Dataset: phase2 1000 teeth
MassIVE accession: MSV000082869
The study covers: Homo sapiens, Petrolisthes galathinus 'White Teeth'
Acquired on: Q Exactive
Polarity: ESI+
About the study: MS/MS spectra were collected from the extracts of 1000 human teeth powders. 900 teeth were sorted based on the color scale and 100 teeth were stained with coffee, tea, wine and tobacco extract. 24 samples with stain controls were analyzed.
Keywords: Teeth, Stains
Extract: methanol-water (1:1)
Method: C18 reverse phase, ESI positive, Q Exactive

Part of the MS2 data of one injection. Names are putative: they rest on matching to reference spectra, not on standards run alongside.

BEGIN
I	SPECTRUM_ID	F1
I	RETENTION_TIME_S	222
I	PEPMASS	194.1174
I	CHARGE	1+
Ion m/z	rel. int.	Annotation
107.0490	2	C7H7O+ (loss of C4H9NO)
109.0648	18	C7H9O+ (loss of C4H7NO)
135.0440	47	C8H7O2+ (loss of C3H9N)
138.0909	1
194.1175	100	precursor
END
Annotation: Ion formula C11H16NO2+; adduct and structure open.

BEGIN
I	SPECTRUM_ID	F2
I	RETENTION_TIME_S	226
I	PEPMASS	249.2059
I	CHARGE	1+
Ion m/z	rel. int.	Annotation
91.9251	8
95.0853	7	C7H11+
103.0547	7
115.1117	100	C7H15O+
117.0908	52	C6H13O2+
119.0854	7	C9H11+
121.1010	13	C9H13+
133.0650	94
160.0181	7
173.1534	62	C10H21O2+ (loss of C3H8O2)
189.1647	8
192.9096	8
232.2053	8
END
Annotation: C13H29O4+; most likely C13H28O4 as [M+H]+. No structure assigned.

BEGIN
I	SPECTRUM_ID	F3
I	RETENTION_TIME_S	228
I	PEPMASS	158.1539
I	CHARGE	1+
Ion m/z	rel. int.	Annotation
98.0599	2
102.0913	31	C5H12NO+ (loss of C4H8)
112.0756	3
113.0595	2
116.0706	2
125.0023	3
158.1540	100	precursor
END
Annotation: C9H20NO+; most likely C9H19NO as [M+H]+. No structure assigned.

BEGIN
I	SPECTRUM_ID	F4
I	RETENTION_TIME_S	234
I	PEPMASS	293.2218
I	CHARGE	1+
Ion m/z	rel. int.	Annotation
107.0491	18	C7H7O+
149.0599	7	C9H9O2+
163.1116	5	C11H15O+
181.0970	100	C9H13N2O2+
237.1596	45	C13H21N2O2+ (loss of C4H8)
248.1644	14
END
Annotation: C17H28N2O2, [M+H]+: 3-[3,5-DI(tert-butyl)-4-hydroxyphenyl]propanohydrazide or an isomer (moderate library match). O=C(CCc1cc(C(C)(C)C)c(O)c(C(C)(C)C)c1)NN

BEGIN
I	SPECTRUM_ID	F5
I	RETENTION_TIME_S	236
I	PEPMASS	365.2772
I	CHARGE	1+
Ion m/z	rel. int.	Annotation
75.8768	2
90.9770	3
126.0525	35	C4H9NNaO2+
221.1288	5
240.2316	26	C15H30NO+
251.9349	3
262.2137	42	C15H29NNaO+
307.2710	56	C17H36N2NaO+ (loss of C2H2O2)
365.2776	100	precursor
END
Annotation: Lauramidopropyl betaine, CCCCCCCCCCCC(=O)NCCC[N+](C)(C)CC(=O)[O-] or a close isomer (C19H38N2O3, [M+Na]+).
Ranked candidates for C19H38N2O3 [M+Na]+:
- 0.94 Lauramidopropyl betaine, CCCCCCCCCCCC(=O)NCCC[N+](C)(C)CC(=O)[O-]
- 0.06 something else
